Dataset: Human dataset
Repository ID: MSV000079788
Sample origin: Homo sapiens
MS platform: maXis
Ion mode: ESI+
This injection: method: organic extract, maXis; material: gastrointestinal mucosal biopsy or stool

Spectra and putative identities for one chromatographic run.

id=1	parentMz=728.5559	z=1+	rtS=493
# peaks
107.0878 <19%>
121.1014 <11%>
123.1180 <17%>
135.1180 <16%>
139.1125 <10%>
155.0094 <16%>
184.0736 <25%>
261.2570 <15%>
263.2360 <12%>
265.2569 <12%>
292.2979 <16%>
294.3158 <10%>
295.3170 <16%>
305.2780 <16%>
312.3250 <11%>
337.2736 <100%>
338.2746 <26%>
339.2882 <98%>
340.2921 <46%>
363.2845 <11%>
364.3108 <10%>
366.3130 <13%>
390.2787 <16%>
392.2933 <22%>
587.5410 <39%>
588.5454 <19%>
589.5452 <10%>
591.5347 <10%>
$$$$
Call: Composition C41H79NO7P+; not identified further. Class: Glycerophospholipids. Confidence 0.98.
Peak formulas, by exact mass: 591.5347 C38H71O4+ (C3H8NO3P lost) | 587.5410 C39H71O3+ (C2H8NO4P lost) | 339.2882 C21H39O3+ | 337.2736 C21H37O3+ | 312.3250 C20H42NO+ | 294.3158 C20H40N+ | 292.2979 C20H38N+ | 263.2360 C18H31O+ | 261.2570 C19H33+ | 155.0094 C3H8O5P+ | 139.1125 C9H15O+ | 121.1014 C9H13+

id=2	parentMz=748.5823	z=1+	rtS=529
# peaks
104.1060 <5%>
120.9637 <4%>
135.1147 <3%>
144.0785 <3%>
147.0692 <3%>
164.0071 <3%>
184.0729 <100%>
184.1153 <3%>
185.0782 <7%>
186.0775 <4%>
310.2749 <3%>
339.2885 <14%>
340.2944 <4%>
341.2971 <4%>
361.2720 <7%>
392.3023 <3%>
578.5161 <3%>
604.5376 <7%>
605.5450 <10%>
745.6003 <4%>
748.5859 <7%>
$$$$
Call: Fragments are those of a phosphatidylcholine. Mass fits PC 33:0, C41H82NO8P, as [M+H]+.
Peak formulas, by exact mass: 748.5859 C41H83NO8P+ (precursor) | 604.5376 C35H75NO4P+ (C6H8O4 lost) | 361.2720 C23H37O3+ | 339.2885 C21H39O3+ | 104.1060 C5H14NO+

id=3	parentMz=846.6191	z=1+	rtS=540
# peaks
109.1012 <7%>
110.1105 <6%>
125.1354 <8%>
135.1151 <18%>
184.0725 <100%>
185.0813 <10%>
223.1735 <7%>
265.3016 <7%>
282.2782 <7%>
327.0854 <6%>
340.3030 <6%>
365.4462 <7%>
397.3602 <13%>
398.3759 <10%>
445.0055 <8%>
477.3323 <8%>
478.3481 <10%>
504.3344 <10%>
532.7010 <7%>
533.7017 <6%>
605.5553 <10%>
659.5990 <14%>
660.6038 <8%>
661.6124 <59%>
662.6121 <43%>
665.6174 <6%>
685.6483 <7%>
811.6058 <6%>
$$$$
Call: phosphatidylserine; PS 40:1; C46H88NO10P; [M+H]+.
Peak formulas, by exact mass: 661.6124 C43H81O4+ (C3H8NO6P lost) | 660.6038 C39H83NO4P+ (C7H6O6 lost) | 659.5990 C43H79O4+ (C3H10NO6P lost) | 477.3323 C25H50O6P+ | 398.3759 C28H48N+ | 282.2782 C18H36NO+ | 185.0813 C9H13O4+ | 135.1151 C10H15+ | 109.1012 C8H13+

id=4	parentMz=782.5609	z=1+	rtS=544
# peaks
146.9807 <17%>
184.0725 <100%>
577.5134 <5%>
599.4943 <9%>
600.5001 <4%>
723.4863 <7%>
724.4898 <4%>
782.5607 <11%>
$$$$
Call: Composition C42H82NNaO8P+; not identified further. Class: Glycerophospholipids. Confidence 0.97.
Peak formulas, by exact mass: 782.5607 C42H82NNaO8P+ (precursor) | 723.4863 C39H73NaO8P+ (C3H9N lost) | 146.9807 C2H5NaO4P+

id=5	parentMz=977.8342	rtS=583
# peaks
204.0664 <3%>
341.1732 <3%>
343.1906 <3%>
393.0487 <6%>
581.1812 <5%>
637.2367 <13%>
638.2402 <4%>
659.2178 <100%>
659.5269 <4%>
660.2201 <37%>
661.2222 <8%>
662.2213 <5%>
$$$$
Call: No confident match or formula.

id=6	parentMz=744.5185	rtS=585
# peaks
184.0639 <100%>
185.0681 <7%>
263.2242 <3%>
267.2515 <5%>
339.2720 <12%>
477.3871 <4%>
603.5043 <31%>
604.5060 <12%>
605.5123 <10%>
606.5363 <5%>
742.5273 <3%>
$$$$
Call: Not annotated.

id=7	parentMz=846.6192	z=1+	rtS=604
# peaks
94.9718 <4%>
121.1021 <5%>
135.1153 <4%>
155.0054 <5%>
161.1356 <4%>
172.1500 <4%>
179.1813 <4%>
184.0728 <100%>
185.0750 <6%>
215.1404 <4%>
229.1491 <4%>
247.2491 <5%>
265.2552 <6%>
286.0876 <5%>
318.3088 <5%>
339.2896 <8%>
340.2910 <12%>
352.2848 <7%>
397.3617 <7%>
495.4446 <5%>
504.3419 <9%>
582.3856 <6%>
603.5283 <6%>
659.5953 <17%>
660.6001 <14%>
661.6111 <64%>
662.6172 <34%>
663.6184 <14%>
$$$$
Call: phosphatidylserine; PS 40:1; C46H88NO10P; [M+H]+. Sum composition; the individual chains are not resolved.
Peak formulas, by exact mass: 662.6172 C39H85NO4P+ (C7H4O6 lost) | 661.6111 C43H81O4+ (C3H8NO6P lost) | 660.6001 C39H83NO4P+ (C7H6O6 lost) | 659.5953 C43H79O4+ (C3H10NO6P lost) | 504.3419 C26H51NO6P+ | 352.2848 C21H38NO3+ | 339.2896 C21H39O3+ | 135.1153 C10H15+ | 121.1021 C9H13+

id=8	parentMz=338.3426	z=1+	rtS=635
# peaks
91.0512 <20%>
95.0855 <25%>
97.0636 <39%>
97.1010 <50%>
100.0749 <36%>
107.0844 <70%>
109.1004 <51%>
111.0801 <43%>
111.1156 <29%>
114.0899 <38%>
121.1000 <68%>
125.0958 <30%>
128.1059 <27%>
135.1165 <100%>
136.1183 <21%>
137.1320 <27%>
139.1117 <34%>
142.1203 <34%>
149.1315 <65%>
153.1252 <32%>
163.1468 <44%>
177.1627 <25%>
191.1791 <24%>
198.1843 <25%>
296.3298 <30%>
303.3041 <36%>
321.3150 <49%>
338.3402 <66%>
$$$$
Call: Tentative: FA 22:1 amide (C22H43NO, [M+H]+). Compound class: fatty acid amide.
Peak formulas, by exact mass: 338.3402 C22H44NO+ (precursor) | 321.3150 C22H41O+ (NH3 lost) | 303.3041 C22H39+ (H2O + NH3 lost) | 296.3298 C20H42N+ (C2H2O lost) | 198.1843 C12H24NO+ (C10H20 lost) | 177.1627 C13H21+ (C9H23NO lost) | 163.1468 C12H19+ (C10H25NO lost) | 149.1315 C11H17+ (C11H27NO lost) | 139.1117 C9H15O+ (C13H29N lost) | 137.1320 C10H17+ | 135.1165 C10H15+ | 128.1059 C7H14NO+ | 125.0958 C8H13O+ | 121.1000 C9H13+ | 114.0899 C6H12NO+ | 111.1156 C8H15+ | 109.1004 C8H13+ | 107.0844 C8H11+ | 100.0749 C5H10NO+ | 97.1010 C7H13+ | 95.0855 C7H11+

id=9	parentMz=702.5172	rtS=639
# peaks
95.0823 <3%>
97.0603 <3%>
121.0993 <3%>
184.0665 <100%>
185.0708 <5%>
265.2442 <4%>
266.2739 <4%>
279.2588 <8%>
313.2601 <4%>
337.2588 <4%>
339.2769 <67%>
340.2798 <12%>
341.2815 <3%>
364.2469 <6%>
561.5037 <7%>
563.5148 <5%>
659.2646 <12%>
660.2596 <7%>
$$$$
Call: No confident match or formula.

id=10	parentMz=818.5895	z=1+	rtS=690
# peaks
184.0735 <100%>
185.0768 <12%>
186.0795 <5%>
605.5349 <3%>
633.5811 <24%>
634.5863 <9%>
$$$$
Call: Likely formula C44H84NO10P ([M+H]+, ion C44H85NO10P+). Confidence 0.95.
Peak formulas, by exact mass: 633.5811 C41H77O4+ (C3H8NO6P lost)

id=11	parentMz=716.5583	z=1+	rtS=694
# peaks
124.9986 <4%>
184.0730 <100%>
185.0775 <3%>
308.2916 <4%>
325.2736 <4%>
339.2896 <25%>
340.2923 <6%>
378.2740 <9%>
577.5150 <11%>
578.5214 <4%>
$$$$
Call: Level 3: PC O-32:2 | C40H78NO7P | [M+H]+.
Peak formulas, by exact mass: 578.5214 C33H73NO4P+ (C7H6O3 lost) | 577.5150 C37H69O4+ (C3H10NO3P lost) | 378.2740 C19H41NO4P+ | 339.2896 C21H39O3+ | 325.2736 C20H37O3+ | 124.9986 C2H6O4P+

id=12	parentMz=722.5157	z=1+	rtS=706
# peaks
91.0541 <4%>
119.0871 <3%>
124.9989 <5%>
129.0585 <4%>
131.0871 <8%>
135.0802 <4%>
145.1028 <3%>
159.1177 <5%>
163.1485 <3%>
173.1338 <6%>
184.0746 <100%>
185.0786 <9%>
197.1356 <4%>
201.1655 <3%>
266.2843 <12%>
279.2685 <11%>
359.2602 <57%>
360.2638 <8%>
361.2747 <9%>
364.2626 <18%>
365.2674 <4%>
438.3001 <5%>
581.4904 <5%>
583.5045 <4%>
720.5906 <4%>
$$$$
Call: Composition C41H73NO7P+; not identified further. Class: Glycerophospholipids. Confidence 0.96.
Peak formulas, by exact mass: 583.5045 C39H67O3+ (C2H6NO4P lost) | 581.4904 C39H65O3+ (C2H8NO4P lost) | 438.3001 C21H45NO6P+ | 361.2747 C23H37O3+ | 279.2685 C19H35O+ | 266.2843 C18H36N+ | 159.1177 C12H15+ | 124.9989 C2H6O4P+

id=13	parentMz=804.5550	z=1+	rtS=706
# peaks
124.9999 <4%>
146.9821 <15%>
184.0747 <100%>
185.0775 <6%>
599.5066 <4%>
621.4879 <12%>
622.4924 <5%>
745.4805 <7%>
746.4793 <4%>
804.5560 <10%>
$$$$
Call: Lipid PC 38:7 (C46H78NO8P, [M+H]+); chains and positions are not fixed. Confidence 0.94.
Peak formulas, by exact mass: 804.5560 C46H79NO8P+ (precursor) | 745.4805 C43H70O8P+ (C3H9N lost)

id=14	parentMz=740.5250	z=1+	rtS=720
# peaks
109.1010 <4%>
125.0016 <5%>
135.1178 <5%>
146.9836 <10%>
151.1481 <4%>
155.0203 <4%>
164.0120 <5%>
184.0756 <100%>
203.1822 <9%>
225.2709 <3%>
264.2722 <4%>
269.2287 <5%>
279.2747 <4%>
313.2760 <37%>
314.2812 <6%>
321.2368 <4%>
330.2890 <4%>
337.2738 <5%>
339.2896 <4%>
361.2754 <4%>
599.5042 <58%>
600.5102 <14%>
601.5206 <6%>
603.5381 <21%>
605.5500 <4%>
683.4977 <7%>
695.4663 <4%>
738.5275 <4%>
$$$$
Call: Composition C41H75NO8P+; not identified further. Class: Glycerophospholipids. Confidence 0.95.
Peak formulas, by exact mass: 683.4977 C39H72O7P+ (C2H3NO lost) | 605.5500 C39H73O4+ (C2H2NO4P lost) | 603.5381 C39H71O4+ (C2H4NO4P lost) | 601.5206 C39H69O4+ (C2H6NO4P lost) | 599.5042 C39H67O4+ (C2H8NO4P lost) | 339.2896 C21H39O3+ | 337.2738 C21H37O3+ | 151.1481 C11H19+ | 146.9836 C4H4O4P+ | 135.1178 C10H15+

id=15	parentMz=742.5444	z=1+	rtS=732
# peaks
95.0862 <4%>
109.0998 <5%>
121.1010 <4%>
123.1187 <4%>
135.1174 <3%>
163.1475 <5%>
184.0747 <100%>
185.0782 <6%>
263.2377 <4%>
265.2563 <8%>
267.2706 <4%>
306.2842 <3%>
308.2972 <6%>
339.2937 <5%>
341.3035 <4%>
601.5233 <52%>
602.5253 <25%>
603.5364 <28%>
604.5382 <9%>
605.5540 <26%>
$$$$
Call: Composition C41H77NO8P+; not identified further. Class: Glycerophospholipids. Confidence 0.99.
Peak formulas, by exact mass: 603.5364 C39H71O4+ (C2H6NO4P lost) | 263.2377 C18H31O+ | 163.1475 C12H19+ | 109.0998 C8H13+ | 95.0862 C7H11+

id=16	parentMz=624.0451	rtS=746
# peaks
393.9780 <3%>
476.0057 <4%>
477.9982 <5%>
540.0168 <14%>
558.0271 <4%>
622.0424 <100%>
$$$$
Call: Not annotated.

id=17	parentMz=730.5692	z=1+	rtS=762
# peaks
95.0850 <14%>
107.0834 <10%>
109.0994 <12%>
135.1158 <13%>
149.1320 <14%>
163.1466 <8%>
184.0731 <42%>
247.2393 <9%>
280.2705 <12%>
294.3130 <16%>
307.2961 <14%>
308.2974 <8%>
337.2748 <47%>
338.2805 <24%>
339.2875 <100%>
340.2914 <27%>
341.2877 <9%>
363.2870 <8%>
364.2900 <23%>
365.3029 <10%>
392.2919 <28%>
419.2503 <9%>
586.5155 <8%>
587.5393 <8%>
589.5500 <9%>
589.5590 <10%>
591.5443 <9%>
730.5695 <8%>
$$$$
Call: Composition C41H81NO7P+; not identified further. Class: Glycerophospholipids. Confidence 0.97.
Peak formulas, by exact mass: 730.5695 C41H81NO7P+ (precursor) | 591.5443 C35H76O4P+ (C6H5NO3 lost) | 589.5500 C39H73O3+ (C2H8NO4P lost) | 587.5393 C39H71O3+ (C2H10NO4P lost) | 586.5155 C38H68NO3+ (C3H13O4P lost) | 365.3029 C23H41O3+ | 363.2870 C23H39O3+ | 339.2875 C21H39O3+ | 337.2748 C21H37O3+ | 307.2961 C21H39O+ | 294.3130 C20H40N+ | 247.2393 C18H31+ | 163.1466 C12H19+ | 149.1320 C11H17+ | 135.1158 C10H15+ | 95.0850 C7H11+

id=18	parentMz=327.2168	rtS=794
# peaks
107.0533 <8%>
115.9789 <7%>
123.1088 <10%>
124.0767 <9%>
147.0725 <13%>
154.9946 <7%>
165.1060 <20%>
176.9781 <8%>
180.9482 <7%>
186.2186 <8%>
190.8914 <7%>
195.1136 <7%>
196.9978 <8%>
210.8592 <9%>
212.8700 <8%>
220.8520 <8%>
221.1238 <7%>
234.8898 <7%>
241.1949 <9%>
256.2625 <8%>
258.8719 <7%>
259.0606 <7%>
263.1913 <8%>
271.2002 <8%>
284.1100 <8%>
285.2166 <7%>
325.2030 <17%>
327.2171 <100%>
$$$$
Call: Unknown.

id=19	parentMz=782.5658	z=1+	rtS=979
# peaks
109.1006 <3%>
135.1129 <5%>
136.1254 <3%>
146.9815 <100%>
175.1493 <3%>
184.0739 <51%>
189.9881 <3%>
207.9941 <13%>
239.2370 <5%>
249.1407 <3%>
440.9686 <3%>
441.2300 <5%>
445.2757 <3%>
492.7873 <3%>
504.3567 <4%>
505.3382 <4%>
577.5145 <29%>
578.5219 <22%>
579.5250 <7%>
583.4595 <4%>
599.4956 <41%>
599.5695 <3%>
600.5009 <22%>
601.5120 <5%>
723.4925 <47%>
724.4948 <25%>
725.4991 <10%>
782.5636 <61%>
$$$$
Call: Likely formula C42H82NO8P ([M+Na]+, ion C42H82NNaO8P+). Class: Glycerophospholipids. Confidence 0.92.
Peak formulas, by exact mass: 782.5636 C42H82NNaO8P+ (precursor) | 723.4925 C39H73NaO8P+ (C3H9N lost) | 504.3567 C28H52NNaO3P+ | 239.2370 C16H31O+ | 146.9815 C2H5NaO4P+
